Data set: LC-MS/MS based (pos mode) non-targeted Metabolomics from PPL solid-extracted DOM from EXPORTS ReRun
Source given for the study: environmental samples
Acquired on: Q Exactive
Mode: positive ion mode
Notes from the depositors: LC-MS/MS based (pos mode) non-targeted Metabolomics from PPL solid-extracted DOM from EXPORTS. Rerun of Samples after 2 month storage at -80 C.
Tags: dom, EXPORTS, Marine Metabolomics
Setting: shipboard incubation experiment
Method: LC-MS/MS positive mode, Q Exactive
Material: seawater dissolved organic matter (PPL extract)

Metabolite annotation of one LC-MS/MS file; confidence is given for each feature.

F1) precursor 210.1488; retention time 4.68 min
69.071:18[C5H9+] 79.055:17[C6H7+] 81.070:9[C6H9+] 96.081:55[C6H10N+] 97.065:10[C6H9O+] 98.097:40[C6H12N+] 100.076:23[C5H10NO+] 114.092:62[C6H12NO+ (loss of C6H8O)] 126.092:57[C7H12NO+ (loss of C5H8O)] 164.107:13[C10H14NO+ (loss of C2H6O)] 182.154:16[C11H20NO+ (loss of CO)] 192.102:10 192.138:100[C12H18NO+ (loss of H2O)] 210.149:82[C12H20NO2+ precursor]
Composition C12H20NO2+; not identified further. Possibly formed in the source. (p = 1.00)

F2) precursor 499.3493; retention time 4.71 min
69.071:17[C5H9+] 96.081:28[C6H10N+] 100.113:30[C6H14N+] 114.092:70[C6H12NO+] 128.071:17[C6H10NO2+] 129.091:32[C7H13O2+] 182.154:35[C11H20NO+] 206.118:19[C12H16NO2+] 210.149:100[C12H20NO2+] 224.128:29[C12H18NO3+] 228.159:18[C12H22NO3+] 256.154:25[C13H22NO4+] 337.212:17 372.285:15[C19H38N3O4+]
Ion C25H47N4O6+, likely [M+H]+ of C25H46N4O6; structure open. Class: Fatty Acyls. (p = 1.00)

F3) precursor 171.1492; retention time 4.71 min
55.055:9[C4H7+] 72.045:92[C3H6NO+ (loss of C6H13N)] 83.086:25[C6H11+ (loss of C3H8N2O)] 89.071:100[C3H9N2O+ (loss of C6H10)] 171.149:88[C9H19N2O+ precursor]
Ion C9H19N2O+, likely [M+H]+ of C9H18N2O; structure open. (p = 0.91).
Structure candidates for C9H18N2O [M+H]+, most likely first: 3-Cyclohexyl-1,1-dimethylurea, CN(C)C(=O)NC1CCCCC1: 0.14; something else: 0.86

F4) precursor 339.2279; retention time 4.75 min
69.071:11[C5H9+] 95.050:34[C6H7O+] 96.081:50[C6H10N+] 114.092:100[C6H12NO+] 145.101:8[C11H13+] 149.060:8[C9H9O2+] 152.107:9[C9H14NO+] 187.112:8 207.150:12[C12H19N2O+] 208.133:55[C12H18NO2+] 215.107:8 229.123:8[C15H17O2+] 275.127:11 339.229:14[C18H31N2O4+ precursor]
Composition C18H31N2O4+; not identified further. (p = 0.99)

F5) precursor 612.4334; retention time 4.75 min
96.081:10[C6H10N+] 114.092:100[C6H12NO+] 131.118:5[C6H15N2O+] 209.165:12[C12H21N2O+] 227.175:25[C12H23N2O2+] 228.159:14[C12H22NO3+] 244.202:8[C12H26N3O2+] 322.249:5[C18H32N3O2+] 339.276:5[C18H35N4O2+] 340.260:13[C18H34N3O3+] 341.243:11[C18H33N2O4+] 357.286:6[C18H37N4O3+] 453.344:13[C24H45N4O4+] 612.434:8[C31H58N5O7+ precursor]
Ion C31H58N5O7+, likely [M+H]+ of C31H57N5O7; structure open. (p = 0.98).
Structure candidates for C31H57N5O7 [M+H]+, most likely first: COC(=O)CCCCC(=O)NCCCCCC(=O)NCCCCCC(=O)NCCCCCC(=O)NCCCCCC(N)=O (in silico): 0.10; something else: 0.90

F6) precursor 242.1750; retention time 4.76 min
69.071:29[C5H9+] 96.081:5[C6H10N+] 97.065:5[C6H9O+] 114.092:100[C6H12NO+] 129.091:15[C7H13O2+] 146.118:22[C7H16NO2+ (loss of C6H8O)] 242.175:66[C13H24NO3+ precursor]
Composition C13H24NO3+; not identified further. Possibly formed in the source. (p = 0.99)

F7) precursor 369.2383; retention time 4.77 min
69.071:21[C5H9+] 96.081:7[C6H10N+] 97.065:5[C6H9O+] 114.092:100[C6H12NO+] 129.091:16[C7H13O2+] 146.118:21[C7H16NO2+] 210.149:5[C12H20NO2+] 242.175:87[C13H24NO3+]
Best ion formula, uncertain: C19H33N2O5+. (p = 0.80)

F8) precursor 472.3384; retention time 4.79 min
69.071:9[C5H9+] 74.097:13[C4H12N+] 96.081:12[C6H10N+] 114.092:100[C6H12NO+] 129.091:8[C7H13O2+] 146.118:16[C7H16NO2+] 227.175:7[C12H23N2O2+] 228.159:7[C12H22NO3+] 242.175:38[C13H24NO3+] 259.202:18[C13H27N2O3+] 355.259:14[C19H35N2O4+] 372.286:25[C19H38N3O4+] 440.313:6[C23H42N3O5+ (loss of CH4O)] 454.328:38[C24H44N3O5+ (loss of H2O)]
Ion C24H46N3O6+, likely [M+H]+ of C24H45N3O6; structure open. (p = 0.98)

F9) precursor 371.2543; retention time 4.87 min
67.055:4[C5H7+] 69.071:7[C5H9+] 95.050:6[C6H7O+] 96.081:9[C6H10N+] 114.092:100[C6H12NO+] 129.091:7[C7H13O2+] 146.118:14[C7H16NO2+] 208.133:16[C12H18NO2+] 242.175:12[C13H24NO3+] 259.202:5[C13H27N2O3+] 353.244:8[C19H33N2O4+ (loss of H2O)]
Ion C19H35N2O5+, likely [M+H]+ of C19H34N2O5; structure open. Class: Fatty Acyls. (p = 0.90)

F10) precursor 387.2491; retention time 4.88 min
69.071:5[C5H9+] 83.050:5[C5H7O+] 96.081:8[C6H10N+] 114.092:100[C6H12NO+] 129.091:4[C7H13O2+] 132.102:5[C6H14NO2+] 196.134:8[C11H18NO2+] 224.128:24[C12H18NO3+] 228.159:9[C12H22NO3+] 242.175:12[C13H24NO3+] 309.217:5[C17H29N2O3+ (loss of C2H6O3)] 337.212:4[C18H29N2O4+ (loss of CH6O2)] 355.223:9[C18H31N2O5+ (loss of CH4O)]
Ion C19H35N2O6+, likely [M+H]+ of C19H34N2O6; structure open. (p = 0.99)

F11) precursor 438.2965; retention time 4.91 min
96.081:6[C6H10N+] 98.061:11[C5H8NO+] 110.060:11[C6H8NO+] 114.092:70[C6H12NO+] 132.102:9[C6H14NO2+] 152.107:92[C9H14NO+] 176.107:29[C11H14NO+] 193.134:11[C11H17N2O+] 194.118:100[C11H16NO2+] 227.175:14[C12H23N2O2+] 228.159:43[C12H22NO3+] 245.186:15[C12H25N2O3+] 306.217:7[C17H28N3O2+] 438.297:11[C23H40N3O5+ precursor]
Composition C23H40N3O5+; not identified further. (p = 0.97)

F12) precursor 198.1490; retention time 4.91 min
71.086:33[C5H11+] 85.065:6[C5H9O+] 88.113:14[C5H14N+] 152.143:6[C10H18N+ (loss of CH2O2)] 170.154:100[C10H20NO+ (loss of CO)] 198.149:17[C11H20NO2+ precursor]
Composition C11H20NO2+; not identified further. (p = 1.00)

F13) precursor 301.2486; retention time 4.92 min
69.071:12[C5H9+] 71.086:9[C5H11+] 86.097:48[C5H12N+] 88.113:20[C5H14N+] 104.107:8[C5H14NO+] 111.044:9[C6H7O2+] 128.071:9[C6H10NO2+] 168.138:15[C10H18NO+] 170.154:85[C10H20NO+] 186.149:16[C10H20NO2+] 196.133:32 198.149:100[C11H20NO2+] 214.144:49[C11H20NO3+ (loss of C5H13N)] 301.249:17[C16H33N2O3+ precursor]
Composition C16H33N2O3+; not identified further. Class: Fatty Acyls. (p = 1.00)

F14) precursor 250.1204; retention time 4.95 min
69.071:21[C5H9+] 85.065:4[C5H9O+] 105.047:8[C5H10Cl+] 122.073:16[C5H13ClN+] 204.115:100[C10H19ClNO+ (loss of CH2O2)] 232.110:59[C11H19ClNO2+ (loss of H2O)]
Ion C11H21ClNO3+, likely [M+H]+ of C11H20ClNO3; structure open. Class: Fatty Acyls. (p = 0.97).
Structure candidates for C11H20ClNO3 [M+H]+, most likely first: O=C(O)CCCCC(=O)NCCCCCCl (in silico): 0.21; something else: 0.79

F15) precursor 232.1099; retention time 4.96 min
69.071:48[C5H9+] 85.065:4[C5H9O+] 105.047:13[C5H10Cl+] 111.044:5[C6H7O2+] 122.073:14[C5H13ClN+] 186.105:5[C10H17ClN+ (loss of CH2O2)] 204.115:100[C10H19ClNO+ (loss of CO)] 232.112:16[C11H19ClNO2+ precursor]
Composition C11H19ClNO2+; not identified further. (p = 0.99)

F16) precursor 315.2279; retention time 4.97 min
71.086:5[C5H11+] 85.065:5[C5H9O+] 88.113:13[C5H14N+] 100.076:100[C5H10NO+] 101.060:6[C5H9O2+] 114.092:9[C6H12NO+] 142.123:4[C8H16NO+] 170.119:5[C9H16NO2+] 170.154:58[C10H20NO+] 198.149:73[C11H20NO2+] 200.128:5[C10H18NO3+] 315.229:6[C16H31N2O4+ precursor]
Composition C16H31N2O4+; not identified further. (p = 1.00)

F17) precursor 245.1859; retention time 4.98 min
69.071:10[C5H9+] 79.055:5[C6H7+] 96.081:10[C6H10N+] 114.092:100[C6H12NO+] 115.076:4[C6H11O2+] 132.102:23[C6H14NO2+] 227.175:12[C12H23N2O2+ (loss of H2O)] 228.160:59[C12H22NO3+ (loss of NH3)] 245.186:37[C12H25N2O3+ precursor]
Composition C12H25N2O3+; not identified further. Class: Fatty Acyls. (p = 1.00)

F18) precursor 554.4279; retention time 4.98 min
96.081:6[C6H10N+] 114.092:100[C6H12NO+] 131.118:5[C6H15N2O+] 209.165:9[C12H21N2O+] 226.191:6[C12H24N3O+] 227.175:23[C12H23N2O2+] 228.159:17[C12H22NO3+] 244.202:7[C12H26N3O2+] 339.276:5[C18H35N4O2+] 340.259:11[C18H34N3O3+] 341.243:12[C18H33N2O4+] 357.286:7[C18H37N4O3+] 453.344:6[C24H45N4O4+] 554.428:10[C29H56N5O5+ precursor]
Ion C29H56N5O5+, likely [M+H]+ of C29H55N5O5; structure open. (p = 0.98)

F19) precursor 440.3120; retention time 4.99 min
96.081:4[C6H10N+] 112.076:5[C6H10NO+] 114.092:100[C6H12NO+] 130.086:9[C6H12NO2+] 225.160:4[C12H21N2O2+] 226.144:25[C12H20NO3+] 243.170:20[C12H23N2O3+] 338.244:6[C18H32N3O3+] 339.228:14[C18H31N2O4+] 356.254:12[C18H34N3O4+ (loss of C5H8O)] 440.312:13[C23H42N3O5+ precursor]
Composition C23H42N3O5+; not identified further. (p = 0.97)

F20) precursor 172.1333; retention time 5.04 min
67.055:69[C5H7+] 81.071:7[C6H9+ (loss of C3H9NO2)] 83.086:9[C6H11+ (loss of C3H7NO2)] 89.907:7 89.940:8 90.904:33 95.086:7[C7H11+ (loss of C2H7NO2)] 109.102:100[C8H13+ (loss of CH5NO2)] 130.967:7 131.930:28 148.943:6 148.977:26 149.940:74 167.951:8
Ion C9H18NO2+, likely [M+NH4]+ of C9H14O2; structure open. (p = 0.96)
